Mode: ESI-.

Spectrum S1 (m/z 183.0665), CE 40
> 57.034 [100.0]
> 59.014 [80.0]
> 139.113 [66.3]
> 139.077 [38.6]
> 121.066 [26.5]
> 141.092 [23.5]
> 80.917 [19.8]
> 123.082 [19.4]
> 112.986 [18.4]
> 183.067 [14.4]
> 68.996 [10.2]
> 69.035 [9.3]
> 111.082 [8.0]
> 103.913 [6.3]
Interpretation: Assigned ions: 59.014 C2H3O2-, 57.034 C3H5O-. Ion formula C9H11O4-; adduct and structure open. Estimated probability 0.97. It comes off at 351 s.

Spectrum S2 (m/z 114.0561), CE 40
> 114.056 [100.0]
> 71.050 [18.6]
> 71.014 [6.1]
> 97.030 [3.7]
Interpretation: Fragment formulas: 97.030 C5H5O2-, 71.050 C4H7O-, 71.014 C3H3O2-. Likely formula C5H9NO2 ([M-H]-, ion C5H8NO2-). Estimated probability 0.97. It comes off at 468 s.

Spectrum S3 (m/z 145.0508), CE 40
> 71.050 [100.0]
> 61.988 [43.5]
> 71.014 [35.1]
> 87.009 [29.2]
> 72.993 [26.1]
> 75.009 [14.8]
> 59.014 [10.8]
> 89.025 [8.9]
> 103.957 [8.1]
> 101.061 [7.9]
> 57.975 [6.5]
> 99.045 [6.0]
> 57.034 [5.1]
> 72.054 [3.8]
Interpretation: Peaks explained: 87.009 C3H3O3-, 71.050 C4H7O-, 71.014 C3H3O2-. Ion formula C6H9O4-; adduct and structure open. Estimated probability 1.00. It comes off at 383 s.

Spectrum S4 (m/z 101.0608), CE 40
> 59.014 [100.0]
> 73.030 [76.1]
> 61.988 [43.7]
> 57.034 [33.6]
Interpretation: Peaks explained: 73.030 C3H5O2-, 59.014 C2H3O2-. Ion formula C5H9O2-; adduct and structure open. Estimated probability 1.00. It comes off at 291 s.

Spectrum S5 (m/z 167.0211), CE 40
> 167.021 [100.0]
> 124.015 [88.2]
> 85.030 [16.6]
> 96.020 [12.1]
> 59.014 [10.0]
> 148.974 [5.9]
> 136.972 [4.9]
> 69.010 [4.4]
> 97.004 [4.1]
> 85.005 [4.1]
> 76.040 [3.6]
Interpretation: Peaks explained: 124.015 C4H2N3O2-, 96.020 C3H2N3O-, 69.010 C2HN2O-. C5H4N4O3, [M-H]-: Uric acid or an isomer (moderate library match). O=c1[nH]c(=O)c2[nH]c(=O)[nH]c2[nH]1. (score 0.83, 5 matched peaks). It comes off at 573 s.

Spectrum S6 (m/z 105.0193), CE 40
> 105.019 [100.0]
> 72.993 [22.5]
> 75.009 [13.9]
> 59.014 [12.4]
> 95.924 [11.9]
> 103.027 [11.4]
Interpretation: Fragments: 75.009 C2H3O3-, 72.993 C2HO3-, 59.014 C2H3O2-. Ion formula C3H5O4-; adduct and structure open. Likely class: Organooxygen compounds. Estimated probability 1.00. It comes off at 438 s.

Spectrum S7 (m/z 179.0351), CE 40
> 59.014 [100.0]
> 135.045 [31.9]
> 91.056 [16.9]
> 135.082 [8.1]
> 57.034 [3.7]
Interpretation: Main product ions: 135.045 C8H7O2-, 59.014 C2H3O2-. Likely formula C9H8O4 ([M-H]-, ion C9H7O4-). Estimated probability 0.98. It comes off at 362 s.
Ranked candidates for C9H8O4 [M-H]-: Aspirin, CC(=O)Oc1ccccc1C(=O)O, p=50%; Phenylmalonic acid, O=C(O)C(C(=O)O)c1ccccc1, p=22%; 4-acetoxybenzoic acid, CC(=O)Oc1ccc(C(=O)O)cc1, p=4%; something else, p=24%

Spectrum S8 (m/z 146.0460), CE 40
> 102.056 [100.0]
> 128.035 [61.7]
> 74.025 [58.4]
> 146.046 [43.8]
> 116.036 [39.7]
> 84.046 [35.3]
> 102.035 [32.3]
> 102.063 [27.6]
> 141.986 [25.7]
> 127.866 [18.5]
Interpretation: Peaks explained: 128.035 C5H6NO3-, 102.056 C4H8NO2-, 74.025 C2H4NO2-. Ion formula C5H8NO4-; adduct and structure open. Estimated probability 1.00. It comes off at 443 s.

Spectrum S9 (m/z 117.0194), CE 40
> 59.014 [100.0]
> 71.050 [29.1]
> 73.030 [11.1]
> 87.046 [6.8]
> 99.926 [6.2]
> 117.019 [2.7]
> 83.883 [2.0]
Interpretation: Fragments: 73.030 C3H5O2-, 59.014 C2H3O2-. Ion formula C4H5O4-; adduct and structure open. Estimated probability 1.00. It comes off at 389 s.

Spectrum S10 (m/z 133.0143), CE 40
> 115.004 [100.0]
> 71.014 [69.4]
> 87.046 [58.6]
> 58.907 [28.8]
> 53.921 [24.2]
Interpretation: Fragments: 115.004 C4H3O4-, 71.014 C3H3O2-. Ion formula C4H5O5-; adduct and structure open. Estimated probability 1.00. It comes off at 452 s.

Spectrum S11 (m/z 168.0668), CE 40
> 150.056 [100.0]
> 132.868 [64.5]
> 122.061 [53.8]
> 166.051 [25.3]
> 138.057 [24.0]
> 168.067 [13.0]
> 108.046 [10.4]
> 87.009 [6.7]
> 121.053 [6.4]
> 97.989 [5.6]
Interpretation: Assigned ions: 150.056 C8H8NO2-, 122.061 C7H8NO-. Neutral formula C8H11NO3 ([M-H]-); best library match pyridoxine, SMILES Cc1ncc(CO)c(CO)c1O. Isomers are not excluded. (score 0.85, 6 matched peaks). It comes off at 400 s.

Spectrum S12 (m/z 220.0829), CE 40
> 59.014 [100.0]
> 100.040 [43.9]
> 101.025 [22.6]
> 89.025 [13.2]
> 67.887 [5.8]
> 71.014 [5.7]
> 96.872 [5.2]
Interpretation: Main product ions: 101.025 C4H5O3-, 100.040 C4H6NO2-, 89.025 C3H5O3-, 59.014 C2H3O2-. C8H15NO6, seen as [M-H]-. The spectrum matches N-acetylglucosamine, CC(O)=NC1C(O)OC(CO)C(O)C1O (MSI level 2). Ambiguous: N-Acetyl-D-Mannosamine (CC(=O)NC(C=O)C(O)C(O)C(O)CO) fits too. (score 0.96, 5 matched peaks). It comes off at 607 s.

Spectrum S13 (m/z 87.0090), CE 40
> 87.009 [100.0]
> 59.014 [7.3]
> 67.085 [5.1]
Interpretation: Ion formula C3H3O3-; adduct and structure open. Possibly formed in the source. Estimated probability 0.92. It comes off at 558 s.

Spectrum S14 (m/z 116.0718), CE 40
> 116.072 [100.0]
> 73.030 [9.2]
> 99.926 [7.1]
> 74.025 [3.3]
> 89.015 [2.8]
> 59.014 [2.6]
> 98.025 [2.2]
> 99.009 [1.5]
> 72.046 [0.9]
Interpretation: Fragment formulas: 74.025 C2H4NO2-, 73.030 C3H5O2-, 72.046 C3H6NO-, 59.014 C2H3O2-. Ion formula C5H10NO2-; adduct and structure open. Estimated probability 1.00. It comes off at 336 s.

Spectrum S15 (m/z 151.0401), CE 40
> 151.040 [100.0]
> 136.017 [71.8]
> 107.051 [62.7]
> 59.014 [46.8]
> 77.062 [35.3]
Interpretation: Assigned ions: 107.051 C7H7O-, 59.014 C2H3O2-. Likely formula C8H8O3 ([M-H]-, ion C8H7O3-). Estimated probability 0.95. It comes off at 305 s.
Ranked candidates for C8H8O3 [M-H]-: 4-hydroxy-3-methylbenzoic acid, Cc1cc(C(=O)O)ccc1O, p=30%; 2-Hydroxyphenylacetic acid, O=C(O)Cc1ccccc1O, p=5%; 4-Methylsalicylic acid, Cc1ccc(C(=O)O)c(O)c1, p=4%; 6-Methylsalicylic acid, Cc1cccc(O)c1C(=O)O, p=3%; something else, p=58%

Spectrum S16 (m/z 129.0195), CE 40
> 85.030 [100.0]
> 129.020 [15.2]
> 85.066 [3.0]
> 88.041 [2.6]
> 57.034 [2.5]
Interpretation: Likely formula C5H6O4 ([M-H]-, ion C5H5O4-). Estimated probability 0.99. It comes off at 319 s.
Ranked candidates for C5H6O4 [M-H]-: Itaconic acid, C=C(CC(=O)O)C(=O)O, p=20%; 3-hydroxy-4-oxopent-2-enoic acid, CC(=O)C(O)=CC(=O)O, p=4%; something else, p=76%

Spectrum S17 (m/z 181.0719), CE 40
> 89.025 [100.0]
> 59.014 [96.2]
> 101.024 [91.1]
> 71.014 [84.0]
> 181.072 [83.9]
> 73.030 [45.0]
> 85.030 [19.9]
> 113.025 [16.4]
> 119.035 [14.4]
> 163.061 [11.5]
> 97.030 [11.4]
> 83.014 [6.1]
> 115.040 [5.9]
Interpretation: Main product ions: 101.024 C4H5O3-, 89.025 C3H5O3-, 85.030 C4H5O2-, 73.030 C3H5O2-, 71.014 C3H3O2-, 59.014 C2H3O2-. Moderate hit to Mannitol, OCC(O)C(O)C(O)C(O)CO; C6H14O6 as [M-H]-. The formula is firmer than the structure. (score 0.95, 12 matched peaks). It comes off at 539 s.

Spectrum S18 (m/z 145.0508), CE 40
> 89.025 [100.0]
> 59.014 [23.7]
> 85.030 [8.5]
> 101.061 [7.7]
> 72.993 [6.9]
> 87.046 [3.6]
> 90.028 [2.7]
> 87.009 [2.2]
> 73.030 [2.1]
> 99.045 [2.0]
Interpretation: Main product ions: 89.025 C3H5O3-, 85.030 C4H5O2-, 59.014 C2H3O2-. Ion formula C6H9O4-; adduct and structure open. Estimated probability 1.00. It comes off at 470 s.

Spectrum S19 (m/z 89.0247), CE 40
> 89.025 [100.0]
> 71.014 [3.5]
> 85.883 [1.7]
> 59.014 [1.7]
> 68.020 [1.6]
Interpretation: Fragment formulas: 71.014 C3H3O2-, 59.014 C2H3O2-. Likely formula C3H6O3 ([M-H]-, ion C3H5O3-). Estimated probability 0.92. It comes off at 429 s.
Ranked candidates for C3H6O3 [M-H]-: Glyceraldehyde, O=CC(O)CO, p=36%; Dihydroxyacetone, O=C(CO)CO, p=6%; 2-(hydroxymethyl)oxiran-2-ol, OCC1(O)CO1, p=4%; something else, p=54%

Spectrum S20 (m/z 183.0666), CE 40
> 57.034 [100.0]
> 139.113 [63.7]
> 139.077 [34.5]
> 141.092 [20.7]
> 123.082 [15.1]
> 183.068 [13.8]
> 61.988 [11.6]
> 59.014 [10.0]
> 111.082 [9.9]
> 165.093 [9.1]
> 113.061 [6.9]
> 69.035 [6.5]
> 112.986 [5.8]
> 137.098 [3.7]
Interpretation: Fragments: 139.077 C8H11O2-, 59.014 C2H3O2-, 57.034 C3H5O-. Ion formula C9H11O4-; adduct and structure open. Estimated probability 0.97. It comes off at 295 s.

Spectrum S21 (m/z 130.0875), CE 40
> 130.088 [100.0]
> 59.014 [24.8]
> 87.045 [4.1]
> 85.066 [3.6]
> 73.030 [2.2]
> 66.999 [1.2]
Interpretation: Fragment formulas: 87.045 C4H7O2-, 85.066 C5H9O-, 59.014 C2H3O2-. Ion formula C6H12NO2-; adduct and structure open. Estimated probability 1.00. It comes off at 358 s.

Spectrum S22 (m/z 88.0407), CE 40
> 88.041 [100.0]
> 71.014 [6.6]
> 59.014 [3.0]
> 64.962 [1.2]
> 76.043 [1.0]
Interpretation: Main product ions: 71.014 C3H3O2-, 59.014 C2H3O2-. Likely formula C3H7NO2 ([M-H]-, ion C3H6NO2-). Estimated probability 0.94. It comes off at 465 s.
Ranked candidates for C3H7NO2 [M-H]-: beta-Alanine, NCCC(=O)O, p=24%; something else, p=76%

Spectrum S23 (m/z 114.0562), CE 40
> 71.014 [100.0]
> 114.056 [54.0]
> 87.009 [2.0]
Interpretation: Likely formula C5H9NO2 ([M-H]-, ion C5H8NO2-). Estimated probability 0.99. It comes off at 303 s.
Ranked candidates for C5H9NO2 [M-H]-: 3-aminocyclobutane-1-carboxylic acid, NC1CC(C(=O)O)C1, p=12%; 4-methylazetidine-2-carboxylic acid, CC1CC(C(=O)O)N1, p=5%; 1-methylazetidine-2-carboxylic acid, CN1CCC1C(=O)O, p=4%; 2-aminocyclobutane-1-carboxylic acid, NC1CCC1C(=O)O, p=4%; something else, p=75%

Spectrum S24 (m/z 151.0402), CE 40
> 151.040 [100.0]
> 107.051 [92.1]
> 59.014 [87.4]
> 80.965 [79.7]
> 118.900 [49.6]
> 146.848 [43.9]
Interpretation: Fragment formulas: 107.051 C7H7O-, 59.014 C2H3O2-. Likely formula C8H8O3 ([M-H]-, ion C8H7O3-). Estimated probability 0.92. It comes off at 329 s.
Ranked candidates for C8H8O3 [M-H]-: 2-Hydroxyphenylacetic acid, O=C(O)Cc1ccccc1O, p=36%; 3,3a,7,7a-tetrahydro-1-benzofuran-2,4-dione, O=C1CC2C(=O)C=CCC2O1, p=5%; 4-hydroxyphenylacetic acid, O=C(O)Cc1ccc(O)cc1, p=3%; something else, p=56%

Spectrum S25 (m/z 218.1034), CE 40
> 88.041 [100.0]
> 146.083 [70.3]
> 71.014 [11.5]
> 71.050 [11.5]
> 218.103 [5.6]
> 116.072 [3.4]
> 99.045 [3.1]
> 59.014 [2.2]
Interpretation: Peaks explained: 146.083 C6H12NO3-, 88.041 C3H6NO2-, 71.014 C3H3O2-. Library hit: pantothenic acid; C9H17NO5; [M-H]-; CC(C)(CO)C(O)C(=O)NCCC(=O)O. A positional isomer or stereoisomer could give the same spectrum. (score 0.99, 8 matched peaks). It comes off at 463 s.

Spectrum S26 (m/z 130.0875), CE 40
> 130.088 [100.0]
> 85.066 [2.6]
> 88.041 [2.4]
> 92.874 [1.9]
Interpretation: Peaks explained: 88.041 C3H6NO2-, 85.066 C5H9O-. Ion formula C6H12NO2-; adduct and structure open. Estimated probability 0.99. It comes off at 298 s.

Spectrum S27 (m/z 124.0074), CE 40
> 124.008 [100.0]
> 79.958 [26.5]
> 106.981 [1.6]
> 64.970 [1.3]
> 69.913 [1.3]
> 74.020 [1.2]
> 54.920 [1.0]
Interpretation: C2H7NO3S, seen as [M-H]-; assigned to Taurine, NCCS(=O)(=O)O. Estimated probability 0.96. It comes off at 532 s.
Ranked candidates for C2H7NO3S [M-H]-: Taurine, NCCS(=O)(=O)O, p=96%; something else, p=4%

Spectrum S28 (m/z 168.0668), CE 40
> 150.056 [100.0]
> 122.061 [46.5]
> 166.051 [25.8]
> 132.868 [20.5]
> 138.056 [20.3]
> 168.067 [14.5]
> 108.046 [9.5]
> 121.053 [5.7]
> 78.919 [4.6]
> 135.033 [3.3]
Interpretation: The precursor loses H2O (water) to 150.056, CH2O (formaldehyde) to 138.056. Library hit: pyridoxine; C8H11NO3; [M-H]-; Cc1ncc(CO)c(CO)c1O. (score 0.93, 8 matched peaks). It comes off at 316 s.

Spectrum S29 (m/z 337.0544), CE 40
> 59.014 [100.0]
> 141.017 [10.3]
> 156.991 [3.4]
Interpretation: Not annotated. It comes off at 537 s.

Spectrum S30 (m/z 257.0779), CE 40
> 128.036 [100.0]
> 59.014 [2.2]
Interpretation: Ion formula C10H13N2O6-; adduct and structure open. Estimated probability 1.00. It comes off at 522 s.

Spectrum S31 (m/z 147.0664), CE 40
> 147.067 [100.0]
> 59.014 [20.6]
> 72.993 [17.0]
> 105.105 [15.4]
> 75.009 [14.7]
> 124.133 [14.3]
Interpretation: Peaks explained: 75.009 C2H3O3-, 72.993 C2HO3-, 59.014 C2H3O2-. Ion formula C6H11O4-; adduct and structure open. Estimated probability 1.00. It comes off at 419 s.

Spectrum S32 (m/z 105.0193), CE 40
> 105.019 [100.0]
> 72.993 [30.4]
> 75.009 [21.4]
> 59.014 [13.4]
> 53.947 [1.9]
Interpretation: Main product ions: 75.009 C2H3O3-, 72.993 C2HO3-. Ion formula C3H5O4-; adduct and structure open. Estimated probability 1.00. It comes off at 462 s.

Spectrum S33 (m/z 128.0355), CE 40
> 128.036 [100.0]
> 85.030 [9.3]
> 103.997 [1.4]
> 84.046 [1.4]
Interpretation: Fragments: 85.030 C4H5O2-, 84.046 C4H6NO-. Ion formula C5H6NO3-; adduct and structure open. Estimated probability 1.00. It comes off at 312 s.

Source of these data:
Sample origin: Mus musculus
MS platform: Thermo Q Exactive Plus Orbitrap
Preparation in this study: BMDMs extracted with cold 80:20 methanol/water; HILIC XBridge Amide column, pH 9 ammonium acetate/hydroxide and acetonitrile gradient; Q Exactive, positive/negative polarity switching, data-dependent MS2.
Study design: Bone marrow-derived macrophages from wild-type and ApoE-knockout mice were profiled by HILIC LC-MS metabolomics to test how ApoE affects mitochondrial and central carbon metabolism. Wild-type cells were also stimulated with IL-4.
Sample: genotype: ApoE knockout; material: bone marrow-derived macrophages; treatment: untreated; chromatography: HILIC; XBridge Amide (100 x 4.6mm, 3.5um)
Project: Apolipoprotein E suppresses hyperlipidemia-driven hematopoiesis & inflammation by controlling mitochondrial metabolism
